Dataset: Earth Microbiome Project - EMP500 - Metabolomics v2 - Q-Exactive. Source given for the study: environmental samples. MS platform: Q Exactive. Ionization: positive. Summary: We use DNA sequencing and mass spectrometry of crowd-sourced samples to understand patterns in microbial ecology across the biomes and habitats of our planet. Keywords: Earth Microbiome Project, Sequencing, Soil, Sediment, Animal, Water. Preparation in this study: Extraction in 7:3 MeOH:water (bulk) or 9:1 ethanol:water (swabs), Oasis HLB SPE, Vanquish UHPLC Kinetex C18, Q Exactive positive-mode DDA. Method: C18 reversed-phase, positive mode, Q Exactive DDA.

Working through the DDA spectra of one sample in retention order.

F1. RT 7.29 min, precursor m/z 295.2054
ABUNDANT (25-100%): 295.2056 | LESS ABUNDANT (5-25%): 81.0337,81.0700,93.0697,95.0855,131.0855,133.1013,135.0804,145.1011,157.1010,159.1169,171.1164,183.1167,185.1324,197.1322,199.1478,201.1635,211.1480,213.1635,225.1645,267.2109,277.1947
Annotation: Composition C21H27O+; not identified further. (p = 1.00).
Peak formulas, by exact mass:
81.0337 C5H5O+
81.0700 C6H9+
93.0697 C7H9+
95.0855 C7H11+
131.0855 C10H11+
135.0804 C9H11O+
145.1011 C11H13+
157.1010 C12H13+
159.1169 C12H15+
171.1164 C13H15+
183.1167 C14H15+
185.1324 C14H17+
197.1322 C15H17+
199.1478 C15H19+
201.1635 C15H21+
211.1480 C16H19+
213.1635 C16H21+
225.1645 C17H21+
267.2109 C20H27+
277.1947 C21H25+
295.2056 C21H27O+ precursor

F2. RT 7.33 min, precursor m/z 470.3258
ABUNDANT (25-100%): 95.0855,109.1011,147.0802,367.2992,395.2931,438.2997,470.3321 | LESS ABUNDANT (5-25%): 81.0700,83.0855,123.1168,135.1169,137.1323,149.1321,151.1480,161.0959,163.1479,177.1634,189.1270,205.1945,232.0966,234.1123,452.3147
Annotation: No annotation.

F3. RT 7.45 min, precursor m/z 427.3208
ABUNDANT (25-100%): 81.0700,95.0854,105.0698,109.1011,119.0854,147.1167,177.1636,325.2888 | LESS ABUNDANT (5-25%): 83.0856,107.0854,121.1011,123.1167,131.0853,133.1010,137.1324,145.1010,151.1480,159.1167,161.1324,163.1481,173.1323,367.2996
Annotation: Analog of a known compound (C=C(C)C1CCC2(COC(C)=O)CCC3(C)C(CCC4C5(C)CCC(=O)C(C)(C)C5CCC43C)C12); mass difference -56.0626, -C4H8. That gives C28H42O3 ([M+H]+). Treat the relationship as a lead only.
Peak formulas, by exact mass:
81.0700 C6H9+
83.0856 C6H11+
95.0854 C7H11+
105.0698 C8H9+
107.0854 C8H11+
109.1011 C8H13+
119.0854 C9H11+
131.0853 C10H11+
137.1324 C10H17+
145.1010 C11H13+
147.1167 C11H15+
159.1167 C12H15+
161.1324 C12H17+
163.1481 C12H19+
173.1323 C13H17+
177.1636 C13H21+
367.2996 C26H39O+

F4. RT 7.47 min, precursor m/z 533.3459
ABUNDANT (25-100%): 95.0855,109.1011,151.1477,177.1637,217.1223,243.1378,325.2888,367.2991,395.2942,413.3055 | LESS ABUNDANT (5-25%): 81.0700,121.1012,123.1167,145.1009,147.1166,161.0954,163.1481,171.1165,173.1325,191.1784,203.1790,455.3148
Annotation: Ion C31H49O7+, likely [M+H]+ of C31H48O7; structure open. (p = 0.95).
Peak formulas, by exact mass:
81.0700 C6H9+
95.0855 C7H11+
109.1011 C8H13+
145.1009 C11H13+
147.1166 C11H15+
151.1477 C11H19+
161.0954 C11H13O+
163.1481 C12H19+
171.1165 C13H15+
173.1325 C13H17+
177.1637 C13H21+
191.1784 C14H23+
203.1790 C15H23+
217.1223 C14H17O2+
243.1378 C16H19O2+
325.2888 C24H37+
367.2991 C26H39O+
395.2942 C27H39O2+
413.3055 C27H41O3+
455.3148 C29H43O4+

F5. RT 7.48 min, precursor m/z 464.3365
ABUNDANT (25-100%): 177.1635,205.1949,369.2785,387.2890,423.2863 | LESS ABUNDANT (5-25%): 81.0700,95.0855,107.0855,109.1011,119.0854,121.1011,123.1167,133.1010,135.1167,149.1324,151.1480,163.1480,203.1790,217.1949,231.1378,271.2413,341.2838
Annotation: Ion C27H46NO5+, likely [M+NH4]+ of C27H42O5; structure open. Class: Prenol lipids. (p = 0.99).
Peak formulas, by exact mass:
81.0700 C6H9+
95.0855 C7H11+
107.0855 C8H11+
109.1011 C8H13+
119.0854 C9H11+
149.1324 C11H17+
151.1480 C11H19+
163.1480 C12H19+
177.1635 C13H21+
203.1790 C15H23+
205.1949 C15H25+
217.1949 C16H25+
231.1378 C15H19O2+
271.2413 C20H31+
341.2838 C24H37O+
369.2785 C25H37O2+
387.2890 C25H39O3+

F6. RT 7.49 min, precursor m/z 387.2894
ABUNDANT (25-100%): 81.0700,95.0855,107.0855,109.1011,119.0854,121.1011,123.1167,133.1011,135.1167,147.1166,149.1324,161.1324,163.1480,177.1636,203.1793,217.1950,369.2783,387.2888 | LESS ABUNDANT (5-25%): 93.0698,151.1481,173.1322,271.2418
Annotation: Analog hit: Obeticholic acid | CCC1C(O)C2C3CCC(C(C)CCC(=O)O)C3(C)CCC2C2(C)CCC(O)CC12 | [M+H-H2O]+ | delta -16.0313 | -CH4. That gives C25H39O3+. Treat the relationship as a lead only. Possibly an in-source product of F5.
Peak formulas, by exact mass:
81.0700 C6H9+
93.0698 C7H9+
95.0855 C7H11+
107.0855 C8H11+
109.1011 C8H13+
119.0854 C9H11+
147.1166 C11H15+
149.1324 C11H17+
161.1324 C12H17+
163.1480 C12H19+
173.1322 C13H17+
177.1636 C13H21+
203.1793 C15H23+
217.1950 C16H25+
387.2888 C25H39O3+ precursor

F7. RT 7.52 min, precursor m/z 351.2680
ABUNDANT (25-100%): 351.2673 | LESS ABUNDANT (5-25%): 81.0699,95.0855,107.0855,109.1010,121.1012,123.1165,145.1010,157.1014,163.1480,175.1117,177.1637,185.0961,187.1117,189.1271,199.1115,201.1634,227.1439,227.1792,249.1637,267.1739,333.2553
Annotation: Composition C25H35O+; not identified further. (p = 1.00).
Peak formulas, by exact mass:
81.0699 C6H9+
95.0855 C7H11+
107.0855 C8H11+
109.1010 C8H13+
145.1010 C11H13+
157.1014 C12H13+
163.1480 C12H19+
175.1117 C12H15O+
177.1637 C13H21+
185.0961 C13H13O+
187.1117 C13H15O+
189.1271 C13H17O+
199.1115 C14H15O+
201.1634 C15H21+
227.1439 C16H19O+
227.1792 C17H23+
249.1637 C19H21+
267.1739 C19H23O+
351.2673 C25H35O+ precursor

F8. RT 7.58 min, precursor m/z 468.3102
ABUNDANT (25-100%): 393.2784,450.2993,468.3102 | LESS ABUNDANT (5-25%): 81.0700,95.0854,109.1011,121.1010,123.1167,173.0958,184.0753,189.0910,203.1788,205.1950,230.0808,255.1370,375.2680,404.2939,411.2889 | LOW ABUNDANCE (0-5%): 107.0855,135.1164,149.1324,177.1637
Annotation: Composition C29H42NO4+; not identified further. (p = 1.00).
Peak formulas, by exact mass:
81.0700 C6H9+
95.0854 C7H11+
107.0855 C8H11+
109.1011 C8H13+
149.1324 C11H17+
173.0958 C12H13O+
177.1637 C13H21+
184.0753 C12H10NO+
189.0910 C12H13O2+
203.1788 C15H23+
205.1950 C15H25+
230.0808 C13H12NO3+
255.1370 C17H19O2+
375.2680 C27H35O+
393.2784 C27H37O2+
404.2939 C28H38NO+
411.2889 C27H39O3+
450.2993 C29H40NO3+
468.3102 C29H42NO4+ precursor

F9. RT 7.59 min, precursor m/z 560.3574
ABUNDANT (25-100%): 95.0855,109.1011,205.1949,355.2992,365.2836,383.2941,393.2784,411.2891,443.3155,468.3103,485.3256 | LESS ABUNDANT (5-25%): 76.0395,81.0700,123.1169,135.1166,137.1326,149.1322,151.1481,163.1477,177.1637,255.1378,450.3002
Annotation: Ion C32H50NO7+, likely [M+H]+ of C32H49NO7; structure open. (p = 0.96).
Peak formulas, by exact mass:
76.0395 C2H6NO2+
81.0700 C6H9+
95.0855 C7H11+
109.1011 C8H13+
137.1326 C10H17+
149.1322 C11H17+
151.1481 C11H19+
163.1477 C12H19+
177.1637 C13H21+
205.1949 C15H25+
255.1378 C17H19O2+
355.2992 C25H39O+
365.2836 C26H37O+
383.2941 C26H39O2+
393.2784 C27H37O2+
411.2891 C27H39O3+
443.3155 C28H43O4+
450.3002 C29H40NO3+
468.3103 C29H42NO4+
485.3256 C30H45O5+

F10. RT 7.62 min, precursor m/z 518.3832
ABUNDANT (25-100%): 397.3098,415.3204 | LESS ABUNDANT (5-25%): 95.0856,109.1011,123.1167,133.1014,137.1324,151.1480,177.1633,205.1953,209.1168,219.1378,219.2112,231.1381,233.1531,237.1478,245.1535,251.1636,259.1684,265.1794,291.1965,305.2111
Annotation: Composition C31H52NO5+; not identified further. (p = 1.00).
Peak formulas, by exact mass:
95.0856 C7H11+
109.1011 C8H13+
137.1324 C10H17+
151.1480 C11H19+
177.1633 C13H21+
205.1953 C15H25+
209.1168 C12H17O3+
219.1378 C14H19O2+
219.2112 C16H27+
231.1381 C15H19O2+
233.1531 C15H21O2+
237.1478 C14H21O3+
245.1535 C16H21O2+
251.1636 C15H23O3+
259.1684 C17H23O2+
265.1794 C16H25O3+
291.1965 C18H27O3+
305.2111 C19H29O3+
397.3098 C27H41O2+
415.3204 C27H43O3+

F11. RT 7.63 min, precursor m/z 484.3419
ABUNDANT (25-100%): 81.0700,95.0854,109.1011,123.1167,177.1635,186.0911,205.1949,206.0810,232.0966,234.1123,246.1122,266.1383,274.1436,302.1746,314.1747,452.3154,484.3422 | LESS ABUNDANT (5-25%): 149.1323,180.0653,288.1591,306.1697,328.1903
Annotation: Composition C30H46NO4+; not identified further. (p = 0.99).
Peak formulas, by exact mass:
81.0700 C6H9+
95.0854 C7H11+
109.1011 C8H13+
149.1323 C11H17+
177.1635 C13H21+
180.0653 C9H10NO3+
186.0911 C12H12NO+
205.1949 C15H25+
206.0810 C11H12NO3+
232.0966 C13H14NO3+
234.1123 C13H16NO3+
246.1122 C14H16NO3+
266.1383 C14H20NO4+
274.1436 C16H20NO3+
288.1591 C17H22NO3+
302.1746 C18H24NO3+
306.1697 C17H24NO4+
314.1747 C19H24NO3+
328.1903 C20H26NO3+
452.3154 C29H42NO3+
484.3422 C30H46NO4+ precursor

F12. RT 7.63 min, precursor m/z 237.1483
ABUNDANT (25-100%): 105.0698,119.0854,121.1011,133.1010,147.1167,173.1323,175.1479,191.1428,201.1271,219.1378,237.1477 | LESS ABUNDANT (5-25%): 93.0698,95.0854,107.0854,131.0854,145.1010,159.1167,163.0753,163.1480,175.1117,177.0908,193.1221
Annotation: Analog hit: Damsin | C=C1C(=O)OC2C1CCC(C)C1CCC(=O)C12C | [M+H]+ | delta -12.0000 | -C. Likely C14H20O3, observed as [M+H]+. Treat the relationship as a lead only. Possibly an in-source product of F10.
Peak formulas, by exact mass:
93.0698 C7H9+
95.0854 C7H11+
105.0698 C8H9+
107.0854 C8H11+
119.0854 C9H11+
131.0854 C10H11+
145.1010 C11H13+
147.1167 C11H15+
159.1167 C12H15+
163.0753 C10H11O2+
163.1480 C12H19+
173.1323 C13H17+
175.1117 C12H15O+
175.1479 C13H19+
177.0908 C11H13O2+
191.1428 C13H19O+
201.1271 C14H17O+
219.1378 C14H19O2+
237.1477 C14H21O3+ precursor

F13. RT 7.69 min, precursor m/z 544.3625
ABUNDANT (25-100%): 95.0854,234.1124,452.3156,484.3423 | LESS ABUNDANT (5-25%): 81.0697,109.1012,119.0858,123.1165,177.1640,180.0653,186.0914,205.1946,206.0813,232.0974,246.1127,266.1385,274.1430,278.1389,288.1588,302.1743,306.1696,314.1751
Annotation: Ion C32H50NO6+, likely [M+H]+ of C32H49NO6; structure open. (p = 0.99).
Peak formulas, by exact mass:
81.0697 C6H9+
95.0854 C7H11+
109.1012 C8H13+
119.0858 C9H11+
177.1640 C13H21+
180.0653 C9H10NO3+
186.0914 C12H12NO+
205.1946 C15H25+
206.0813 C11H12NO3+
232.0974 C13H14NO3+
234.1124 C13H16NO3+
246.1127 C14H16NO3+
266.1385 C14H20NO4+
274.1430 C16H20NO3+
278.1389 C15H20NO4+
288.1588 C17H22NO3+
302.1743 C18H24NO3+
306.1696 C17H24NO4+
314.1751 C19H24NO3+
452.3156 C29H42NO3+
484.3423 C30H46NO4+

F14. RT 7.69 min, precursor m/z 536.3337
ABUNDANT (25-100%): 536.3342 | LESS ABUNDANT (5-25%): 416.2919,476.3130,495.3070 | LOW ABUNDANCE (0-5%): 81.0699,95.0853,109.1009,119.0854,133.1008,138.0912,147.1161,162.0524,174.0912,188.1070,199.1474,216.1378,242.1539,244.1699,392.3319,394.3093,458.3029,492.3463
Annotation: Ion C31H47NNaO5+, likely [M+Na]+ of C31H47NO5; structure open. (p = 0.93).
Peak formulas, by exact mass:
81.0699 C6H9+
95.0853 C7H11+
109.1009 C8H13+
119.0854 C9H11+
138.0912 C8H12NO+
147.1161 C11H15+
162.0524 C7H9NNaO2+
174.0912 C11H12NO+
188.1070 C12H14NO+
199.1474 C15H19+
216.1378 C14H18NO+
242.1539 C16H20NO+
244.1699 C16H22NO+
392.3319 C28H42N+
416.2919 C27H39NNaO+
458.3029 C29H41NNaO2+
476.3130 C29H43NNaO3+
492.3463 C30H47NNaO3+
495.3070 C29H44NaO5+
536.3342 C31H47NNaO5+ precursor
Candidates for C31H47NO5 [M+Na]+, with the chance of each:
CCC1(C)CCCC2(C)C1CCC1(C)C2CC(OC(C)=O)C2(C)C3=C(C(C)NC3=O)C(OC(C)=O)CC12 (in silico) (12%)
none of these (88%)

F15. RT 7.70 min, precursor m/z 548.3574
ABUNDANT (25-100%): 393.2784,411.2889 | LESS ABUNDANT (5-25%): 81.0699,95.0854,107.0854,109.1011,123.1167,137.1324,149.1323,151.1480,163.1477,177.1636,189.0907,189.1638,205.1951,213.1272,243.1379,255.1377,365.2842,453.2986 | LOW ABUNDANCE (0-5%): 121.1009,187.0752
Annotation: Ion C31H50NO7+, likely [M+NH4]+ of C31H46O7; structure open. (p = 0.99).
Peak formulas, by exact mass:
81.0699 C6H9+
95.0854 C7H11+
107.0854 C8H11+
109.1011 C8H13+
137.1324 C10H17+
149.1323 C11H17+
151.1480 C11H19+
163.1477 C12H19+
177.1636 C13H21+
187.0752 C12H11O2+
189.0907 C12H13O2+
189.1638 C14H21+
205.1951 C15H25+
213.1272 C15H17O+
243.1379 C16H19O2+
255.1377 C17H19O2+
365.2842 C26H37O+
411.2889 C27H39O3+
453.2986 C29H41O4+

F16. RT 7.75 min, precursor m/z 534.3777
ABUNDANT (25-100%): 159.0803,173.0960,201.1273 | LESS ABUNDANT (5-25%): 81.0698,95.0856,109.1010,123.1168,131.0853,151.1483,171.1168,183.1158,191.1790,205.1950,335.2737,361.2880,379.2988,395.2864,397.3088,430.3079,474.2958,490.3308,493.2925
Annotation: Ion C31H52NO6+, likely [M+NH4]+ of C31H48O6; structure open. (p = 0.97).
Peak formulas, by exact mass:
81.0698 C6H9+
95.0856 C7H11+
109.1010 C8H13+
131.0853 C10H11+
151.1483 C11H19+
159.0803 C11H11O+
171.1168 C13H15+
173.0960 C12H13O+
183.1158 C14H15+
191.1790 C14H23+
201.1273 C14H17O+
205.1950 C15H25+
397.3088 C27H41O2+
430.3079 C27H42O4+•
474.2958 C28H42O6+•
490.3308 C29H46O6+•

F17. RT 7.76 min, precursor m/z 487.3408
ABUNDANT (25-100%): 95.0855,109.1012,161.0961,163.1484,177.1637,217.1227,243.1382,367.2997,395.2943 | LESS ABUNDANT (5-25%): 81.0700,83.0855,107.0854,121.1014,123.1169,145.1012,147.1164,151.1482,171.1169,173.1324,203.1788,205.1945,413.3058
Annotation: Ion C30H47O5+, likely [M+H]+ of C30H46O5; structure open. (p = 0.93).
Peak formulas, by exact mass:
81.0700 C6H9+
83.0855 C6H11+
95.0855 C7H11+
107.0854 C8H11+
109.1012 C8H13+
145.1012 C11H13+
147.1164 C11H15+
151.1482 C11H19+
161.0961 C11H13O+
163.1484 C12H19+
171.1169 C13H15+
173.1324 C13H17+
177.1637 C13H21+
203.1788 C15H23+
205.1945 C15H25+
217.1227 C14H17O2+
243.1382 C16H19O2+
367.2997 C26H39O+
395.2943 C27H39O2+
413.3058 C27H41O3+

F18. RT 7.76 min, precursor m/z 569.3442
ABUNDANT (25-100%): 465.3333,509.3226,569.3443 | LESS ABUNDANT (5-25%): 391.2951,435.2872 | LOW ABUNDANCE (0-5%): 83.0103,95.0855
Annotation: Ion C32H50NaO7+, likely [M+Na]+ of C32H50O7; structure open. (p = 0.99).
Peak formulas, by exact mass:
83.0103 C2H4NaO2+
465.3333 C29H46NaO3+
509.3226 C30H46NaO5+
569.3443 C32H50NaO7+ precursor

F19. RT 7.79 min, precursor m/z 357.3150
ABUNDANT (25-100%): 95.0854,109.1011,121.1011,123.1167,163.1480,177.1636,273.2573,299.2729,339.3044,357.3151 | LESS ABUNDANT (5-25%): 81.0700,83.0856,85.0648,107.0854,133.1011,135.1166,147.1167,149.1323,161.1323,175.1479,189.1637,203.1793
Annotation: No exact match. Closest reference: 24(S)-hydroxycholesterol, CC(C)C(O)CCC(C)C1CCC2C3CC=C4CC(O)CCC4(C)C3CCC12C ([M+H-H2O]+ 385.3465), shifted by -28.0313 (-C2H4). That gives C25H41O+. The scaffold is a hypothesis.
Peak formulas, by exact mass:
81.0700 C6H9+
83.0856 C6H11+
95.0854 C7H11+
107.0854 C8H11+
109.1011 C8H13+
147.1167 C11H15+
149.1323 C11H17+
161.1323 C12H17+
163.1480 C12H19+
175.1479 C13H19+
177.1636 C13H21+
189.1637 C14H21+
203.1793 C15H23+
299.2729 C22H35+
339.3044 C25H39+
357.3151 C25H41O+ precursor

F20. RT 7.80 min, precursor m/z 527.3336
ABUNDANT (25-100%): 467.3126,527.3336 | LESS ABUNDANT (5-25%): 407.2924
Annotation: Composition C30H48NaO6+; not identified further. (p = 0.99).
Peak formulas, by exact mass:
467.3126 C28H44NaO4+
527.3336 C30H48NaO6+ precursor
Candidates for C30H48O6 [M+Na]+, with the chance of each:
Anicequol, CC(=O)OC1CC2C3C(O)C(=O)C4CC(O)CCC4(C)C3C(O)CC2(C)C1C(C)C=CC(C)C(C)C (6%)
CCOC(=O)CCC(C)C1CCC2C3CC(OC(C)=O)C4CC(OC(C)=O)CCC4(C)C3CCC12C (4%)
Epihippuristanol 3-Acetate, CC(=O)OC1CCC2(C)C(CCC3C4CC5OC6(CC(C)C(C)(C)O6)C(C)(O)C5C4(C)CC(O)C32)C1 (3%)
none of these (87%)

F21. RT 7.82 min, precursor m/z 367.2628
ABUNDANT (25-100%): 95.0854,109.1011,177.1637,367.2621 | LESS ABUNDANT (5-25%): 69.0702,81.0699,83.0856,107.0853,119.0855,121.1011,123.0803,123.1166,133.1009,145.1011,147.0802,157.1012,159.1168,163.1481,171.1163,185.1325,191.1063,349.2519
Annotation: Best ion formula, uncertain: C25H35O2+. (p = 0.60).
Peak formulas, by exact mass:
69.0702 C5H9+
81.0699 C6H9+
83.0856 C6H11+
95.0854 C7H11+
107.0853 C8H11+
109.1011 C8H13+
119.0855 C9H11+
123.0803 C8H11O+
145.1011 C11H13+
147.0802 C10H11O+
157.1012 C12H13+
159.1168 C12H15+
163.1481 C12H19+
171.1163 C13H15+
177.1637 C13H21+
185.1325 C14H17+
191.1063 C12H15O2+
349.2519 C25H33O+
367.2621 C25H35O2+ precursor

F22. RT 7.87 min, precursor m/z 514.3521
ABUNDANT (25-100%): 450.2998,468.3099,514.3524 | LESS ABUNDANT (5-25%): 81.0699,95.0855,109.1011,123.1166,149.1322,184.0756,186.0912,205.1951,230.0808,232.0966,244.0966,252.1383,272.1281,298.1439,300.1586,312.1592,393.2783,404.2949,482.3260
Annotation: Best ion formula, uncertain: C31H48NO5+. (p = 0.83).
Peak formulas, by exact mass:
81.0699 C6H9+
95.0855 C7H11+
109.1011 C8H13+
149.1322 C11H17+
184.0756 C12H10NO+
186.0912 C12H12NO+
205.1951 C15H25+
230.0808 C13H12NO3+
232.0966 C13H14NO3+
244.0966 C14H14NO3+
252.1383 C17H18NO+
272.1281 C16H18NO3+
298.1439 C18H20NO3+
300.1586 C18H22NO3+
312.1592 C19H22NO3+
393.2783 C27H37O2+
404.2949 C28H38NO+
450.2998 C29H40NO3+
468.3099 C29H42NO4+
482.3260 C30H44NO4+
514.3524 C31H48NO5+ precursor

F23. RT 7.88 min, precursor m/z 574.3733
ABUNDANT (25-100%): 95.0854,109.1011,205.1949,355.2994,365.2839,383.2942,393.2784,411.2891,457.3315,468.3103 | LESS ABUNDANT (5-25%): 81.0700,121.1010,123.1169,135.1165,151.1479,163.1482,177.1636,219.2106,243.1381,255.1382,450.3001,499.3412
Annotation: Ion C33H52NO7+, likely [M+H]+ of C33H51NO7; structure open. (p = 0.94).
Peak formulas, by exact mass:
81.0700 C6H9+
95.0854 C7H11+
109.1011 C8H13+
151.1479 C11H19+
163.1482 C12H19+
177.1636 C13H21+
205.1949 C15H25+
219.2106 C16H27+
243.1381 C16H19O2+
255.1382 C17H19O2+
355.2994 C25H39O+
365.2839 C26H37O+
383.2942 C26H39O2+
393.2784 C27H37O2+
411.2891 C27H39O3+
457.3315 C29H45O4+
468.3103 C29H42NO4+
499.3412 C31H47O5+

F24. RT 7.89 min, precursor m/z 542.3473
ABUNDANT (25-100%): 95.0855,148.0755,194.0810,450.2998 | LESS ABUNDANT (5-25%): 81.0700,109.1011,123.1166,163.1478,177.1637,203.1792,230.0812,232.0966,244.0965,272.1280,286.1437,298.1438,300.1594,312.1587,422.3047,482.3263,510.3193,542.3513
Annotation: Ion C32H48NO6+, likely [M+H]+ of C32H47NO6; structure open. (p = 0.94).
Peak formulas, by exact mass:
81.0700 C6H9+
95.0855 C7H11+
109.1011 C8H13+
148.0755 C9H10NO+
163.1478 C12H19+
177.1637 C13H21+
194.0810 C10H12NO3+
203.1792 C15H23+
230.0812 C13H12NO3+
232.0966 C13H14NO3+
244.0965 C14H14NO3+
272.1280 C16H18NO3+
286.1437 C17H20NO3+
298.1438 C18H20NO3+
300.1594 C18H22NO3+
312.1587 C19H22NO3+
422.3047 C28H40NO2+
450.2998 C29H40NO3+
482.3263 C30H44NO4+
510.3193 C31H44NO5+
542.3513 C32H48NO6+ precursor

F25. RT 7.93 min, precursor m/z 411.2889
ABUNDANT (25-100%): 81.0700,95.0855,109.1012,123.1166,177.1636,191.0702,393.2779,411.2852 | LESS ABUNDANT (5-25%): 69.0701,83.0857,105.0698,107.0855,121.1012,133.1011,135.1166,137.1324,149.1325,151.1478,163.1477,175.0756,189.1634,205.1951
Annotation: Unassigned.
